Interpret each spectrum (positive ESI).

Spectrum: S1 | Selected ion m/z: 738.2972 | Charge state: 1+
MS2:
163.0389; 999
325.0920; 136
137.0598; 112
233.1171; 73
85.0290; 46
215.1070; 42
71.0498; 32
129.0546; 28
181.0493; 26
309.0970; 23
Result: Likely formula C35H44O16 ([M+NH4]+, ion C35H48NO16+). Retention time: 5.2 min.
Peaks:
85.0290 C4H5O2+
137.0598 C8H9O2+
163.0389 C9H7O3+
215.1070 C14H15O2+
233.1171 C14H17O3+
325.0920 C15H17O8+

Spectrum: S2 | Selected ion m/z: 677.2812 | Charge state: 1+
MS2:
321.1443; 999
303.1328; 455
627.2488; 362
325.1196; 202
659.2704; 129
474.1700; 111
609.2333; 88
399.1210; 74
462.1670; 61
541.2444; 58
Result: Likely formula C35H40N4O10 ([M+H]+, ion C35H41N4O10+). Retention time: 5.0 min.
Peaks:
303.1328 C13H21NO7+•
321.1443 C16H21N2O5+
325.1196 C18H17N2O4+
462.1670 C25H24N3O6+
659.2704 C35H39N4O9+ (loss of H2O)

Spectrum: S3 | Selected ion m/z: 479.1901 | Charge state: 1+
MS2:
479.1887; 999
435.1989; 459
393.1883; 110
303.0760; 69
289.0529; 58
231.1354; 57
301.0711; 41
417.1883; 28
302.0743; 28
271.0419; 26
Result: Likely formula C22H32O10 ([M+Na]+, ion C22H32NaO10+). Retention time: 5.0 min.
Ranked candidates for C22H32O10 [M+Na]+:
CC1=CC(=O)CC(C)(C)C1C=CC(C)OC1OC(COC(=O)CC(=O)O)C(O)C(O)C1O (in silico) (16%)
something else (84%)
Peaks:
231.1354 C13H20NaO2+
289.0529 C9H14NaO9+
393.1883 C19H30NaO7+ (loss of C3H2O3)
417.1883 C21H30NaO7+ (loss of CH2O3)
435.1989 C21H32NaO8+ (loss of CO2)
479.1887 C22H32NaO10+ (precursor)

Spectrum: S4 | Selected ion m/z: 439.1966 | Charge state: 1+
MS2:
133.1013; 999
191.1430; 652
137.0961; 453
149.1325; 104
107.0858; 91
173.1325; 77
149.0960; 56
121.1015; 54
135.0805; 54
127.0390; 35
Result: Ion formula C22H31O9+; adduct and structure open. Retention time: 5.0 min.
Peaks:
107.0858 C8H11+
121.1015 C9H13+
133.1013 C10H13+
135.0805 C9H11O+
137.0961 C9H13O+
149.0960 C10H13O+
149.1325 C11H17+
173.1325 C13H17+
191.1430 C13H19O+

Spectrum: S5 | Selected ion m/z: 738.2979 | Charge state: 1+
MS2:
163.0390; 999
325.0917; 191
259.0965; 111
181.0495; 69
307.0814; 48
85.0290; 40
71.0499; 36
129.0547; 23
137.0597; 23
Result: Likely formula C35H44O16 ([M+NH4]+, ion C35H48NO16+). Retention time: 5.0 min.
Peaks:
163.0390 C9H7O3+
181.0495 C9H9O4+
259.0965 C15H15O4+
307.0814 C15H15O7+
325.0917 C15H17O8+

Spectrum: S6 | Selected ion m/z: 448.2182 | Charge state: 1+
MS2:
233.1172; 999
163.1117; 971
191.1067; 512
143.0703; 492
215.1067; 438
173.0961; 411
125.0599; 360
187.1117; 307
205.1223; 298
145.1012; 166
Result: Likely formula C20H30O10 ([M+NH4]+, ion C20H34NO10+). Retention time: 4.8 min.
Ranked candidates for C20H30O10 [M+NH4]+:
CC(C=CC(=O)O)=CC=CCC(OC1OC(CO)C(O)C(O)C1O)C(C)CC(=O)O (41%)
something else (59%)
Peaks:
125.0599 C7H9O2+
143.0703 C7H11O3+
145.1012 C11H13+
163.1117 C11H15O+
173.0961 C12H13O+
187.1117 C13H15O+
191.1067 C12H15O2+
205.1223 C13H17O2+
215.1067 C14H15O2+
233.1172 C14H17O3+

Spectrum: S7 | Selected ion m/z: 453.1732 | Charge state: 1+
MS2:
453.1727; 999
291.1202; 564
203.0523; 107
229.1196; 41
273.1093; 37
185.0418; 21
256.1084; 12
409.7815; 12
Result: Likely formula C20H30O10 ([M+Na]+, ion C20H30NaO10+). Retention time: 5.0 min.
Peaks:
203.0523 C6H12NaO6+
229.1196 C13H18NaO2+
273.1093 C14H18NaO4+
291.1202 C14H20NaO5+
453.1727 C20H30NaO10+ (precursor)

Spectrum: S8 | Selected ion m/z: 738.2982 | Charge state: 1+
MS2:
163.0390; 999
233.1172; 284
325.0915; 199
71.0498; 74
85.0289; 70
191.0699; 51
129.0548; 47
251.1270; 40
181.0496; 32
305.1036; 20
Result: Likely formula C35H44O16 ([M+NH4]+, ion C35H48NO16+). Retention time: 5.3 min.
Peaks:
71.0498 C4H7O+
85.0289 C4H5O2+
129.0548 C6H9O3+
163.0390 C9H7O3+
191.0699 C11H11O3+
233.1172 C14H17O3+
325.0915 C15H17O8+

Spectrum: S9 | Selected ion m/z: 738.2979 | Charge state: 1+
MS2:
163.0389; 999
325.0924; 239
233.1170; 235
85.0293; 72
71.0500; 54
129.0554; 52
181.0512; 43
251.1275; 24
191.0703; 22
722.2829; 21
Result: Likely formula C35H44O16 ([M+NH4]+, ion C35H48NO16+). Retention time: 5.3 min.
Peaks:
71.0500 C4H7O+
85.0293 C4H5O2+
129.0554 C6H9O3+
163.0389 C9H7O3+
233.1170 C14H17O3+
325.0924 C15H17O8+

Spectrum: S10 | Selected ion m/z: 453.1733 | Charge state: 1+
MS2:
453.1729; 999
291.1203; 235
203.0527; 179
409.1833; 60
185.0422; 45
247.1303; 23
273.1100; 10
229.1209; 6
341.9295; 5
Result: Likely formula C20H30O10 ([M+Na]+, ion C20H30NaO10+). Retention time: 4.8 min.
Peaks:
185.0422 C6H10NaO5+
203.0527 C6H12NaO6+
247.1303 C13H20NaO3+
273.1100 C14H18NaO4+
291.1203 C14H20NaO5+
409.1833 C19H30NaO8+ (loss of CO2)
453.1729 C20H30NaO10+ (precursor)

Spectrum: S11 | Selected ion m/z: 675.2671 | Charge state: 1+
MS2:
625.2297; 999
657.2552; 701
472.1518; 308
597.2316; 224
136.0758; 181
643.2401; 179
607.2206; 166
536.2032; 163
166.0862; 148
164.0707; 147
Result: Likely formula C35H38N4O10 ([M+H]+, ion C35H39N4O10+). Retention time: 5.1 min.
Peaks:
136.0758 C8H10NO+
164.0707 C9H10NO2+
166.0862 C9H12NO2+
472.1518 C26H22N3O6+
536.2032 C28H30N3O8+
597.2316 C30H35N3O10+•
607.2206 C34H31N4O7+ (loss of CH8O3)
625.2297 C34H33N4O8+ (loss of CH6O2)
643.2401 C34H35N4O9+ (loss of CH4O)
657.2552 C35H37N4O9+ (loss of H2O)

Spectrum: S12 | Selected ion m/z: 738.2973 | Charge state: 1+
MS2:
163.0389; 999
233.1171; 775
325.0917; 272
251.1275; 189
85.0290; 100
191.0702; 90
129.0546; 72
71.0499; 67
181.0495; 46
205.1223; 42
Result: Likely formula C35H44O16 ([M+NH4]+, ion C35H48NO16+). Retention time: 5.2 min.
Peaks:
71.0499 C4H7O+
85.0290 C4H5O2+
129.0546 C6H9O3+
163.0389 C9H7O3+
181.0495 C9H9O4+
191.0702 C11H11O3+
205.1223 C13H17O2+
233.1171 C14H17O3+
251.1275 C14H19O4+
325.0917 C15H17O8+

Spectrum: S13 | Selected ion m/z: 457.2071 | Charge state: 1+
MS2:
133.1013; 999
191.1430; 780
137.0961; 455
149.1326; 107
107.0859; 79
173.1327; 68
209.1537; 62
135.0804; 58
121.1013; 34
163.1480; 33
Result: Ion formula C22H33O10+; adduct and structure open. Retention time: 5.0 min.
Peaks:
107.0859 C8H11+
133.1013 C10H13+
135.0804 C9H11O+
137.0961 C9H13O+
149.1326 C11H17+
173.1327 C13H17+
191.1430 C13H19O+
209.1537 C13H21O2+

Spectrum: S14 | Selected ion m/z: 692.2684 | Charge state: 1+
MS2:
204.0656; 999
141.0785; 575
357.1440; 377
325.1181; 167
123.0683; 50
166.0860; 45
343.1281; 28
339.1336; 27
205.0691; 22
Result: Unknown. Retention time: 4.9 min.

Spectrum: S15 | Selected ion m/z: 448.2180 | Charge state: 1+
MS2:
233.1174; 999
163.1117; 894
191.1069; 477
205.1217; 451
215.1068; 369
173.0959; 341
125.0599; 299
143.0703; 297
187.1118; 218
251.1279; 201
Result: Likely formula C20H30O10 ([M+NH4]+, ion C20H34NO10+). Retention time: 4.9 min.
Ranked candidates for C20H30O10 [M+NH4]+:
CC(C=CC(=O)O)=CC=CCC(OC1OC(CO)C(O)C(O)C1O)C(C)CC(=O)O (41%)
something else (59%)
Peaks:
125.0599 C7H9O2+
143.0703 C7H11O3+
163.1117 C11H15O+
173.0959 C12H13O+
187.1118 C13H15O+
191.1069 C12H15O2+
205.1217 C13H17O2+
215.1068 C14H15O2+
233.1174 C14H17O3+
251.1279 C14H19O4+

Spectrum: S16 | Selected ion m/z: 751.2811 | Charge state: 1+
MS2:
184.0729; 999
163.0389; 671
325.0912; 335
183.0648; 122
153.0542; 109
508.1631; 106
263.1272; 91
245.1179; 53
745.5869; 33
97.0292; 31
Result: Not annotated. Retention time: 5.1 min.

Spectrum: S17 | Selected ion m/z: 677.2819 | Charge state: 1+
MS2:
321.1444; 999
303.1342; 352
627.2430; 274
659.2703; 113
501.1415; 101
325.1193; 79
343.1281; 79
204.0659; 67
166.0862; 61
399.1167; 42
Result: Likely formula C35H40N4O10 ([M+H]+, ion C35H41N4O10+). Retention time: 5.1 min.
Peaks:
166.0862 C9H12NO2+
204.0659 C11H10NO3+
303.1342 C16H19N2O4+
321.1444 C16H21N2O5+
325.1193 C18H17N2O4+
501.1415 C26H21N4O7+
659.2703 C35H39N4O9+ (loss of H2O)

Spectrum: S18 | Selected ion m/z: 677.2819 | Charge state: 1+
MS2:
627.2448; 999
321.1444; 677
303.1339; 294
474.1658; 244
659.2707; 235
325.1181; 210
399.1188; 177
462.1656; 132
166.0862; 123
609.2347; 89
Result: Likely formula C35H40N4O10 ([M+H]+, ion C35H41N4O10+). Retention time: 5.0 min.
Peaks:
166.0862 C9H12NO2+
303.1339 C16H19N2O4+
321.1444 C16H21N2O5+
325.1181 C18H17N2O4+
399.1188 C20H19N2O7+
462.1656 C25H24N3O6+
474.1658 C26H24N3O6+
609.2347 C34H33N4O7+ (loss of CH8O3)
627.2448 C34H35N4O8+ (loss of CH6O2)
659.2707 C35H39N4O9+ (loss of H2O)

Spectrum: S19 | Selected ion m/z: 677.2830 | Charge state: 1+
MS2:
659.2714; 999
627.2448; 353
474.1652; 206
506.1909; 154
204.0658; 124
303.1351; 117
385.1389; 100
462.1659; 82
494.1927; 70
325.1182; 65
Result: Likely formula C35H40N4O10 ([M+H]+, ion C35H41N4O10+). Class: Tetrapyrroles and derivatives. Retention time: 4.9 min.
Ranked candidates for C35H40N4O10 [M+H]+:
Ep-PxB-3, COC(=O)C1C(=O)c2c([nH]c(Cc3[nH]c(C=O)c(C)c3CCO)c2C)C1c1[nH]c(C=C2NC(=O)C(C(O)CO)=C2C)c(C)c1CCC(=O)O (in silico) (18%)
CCc1c(Cc2[nH]c3c(c2C)C(=O)C(C(=O)OC)C3c2[nH]c(CC3NC(=O)C(C(O)CO)=C3C)c(C)c2CCC(=O)O)[nH]c(C=O)c1C=O (in silico) (3%)
something else (79%)
Peaks:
204.0658 C11H10NO3+
303.1351 C16H19N2O4+
325.1182 C18H17N2O4+
385.1389 C20H21N2O6+
462.1659 C25H24N3O6+
474.1652 C26H24N3O6+
494.1927 C26H28N3O7+
506.1909 C24H30N2O10+•
627.2448 C34H35N4O8+ (loss of CH6O2)
659.2714 C35H39N4O9+ (loss of H2O)

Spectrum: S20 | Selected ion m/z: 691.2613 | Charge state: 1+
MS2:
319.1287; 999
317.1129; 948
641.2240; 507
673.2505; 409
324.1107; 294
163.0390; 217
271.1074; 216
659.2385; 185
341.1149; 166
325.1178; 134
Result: Likely formula C35H38N4O11 ([M+H]+, ion C35H39N4O11+). Retention time: 5.2 min.
Peaks:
163.0390 C9H7O3+
271.1074 C15H15N2O3+
317.1129 C16H17N2O5+
319.1287 C16H19N2O5+
324.1107 C18H16N2O4+•
325.1178 C18H17N2O4+
341.1149 C18H17N2O5+
641.2240 C34H33N4O9+ (loss of CH6O2)
673.2505 C35H37N4O10+ (loss of H2O)

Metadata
Source: Acanthus mollis
Acquired on: Orbitrap Fusion
Material: leaf
Setting: botanical garden, adult live plants
Dataset: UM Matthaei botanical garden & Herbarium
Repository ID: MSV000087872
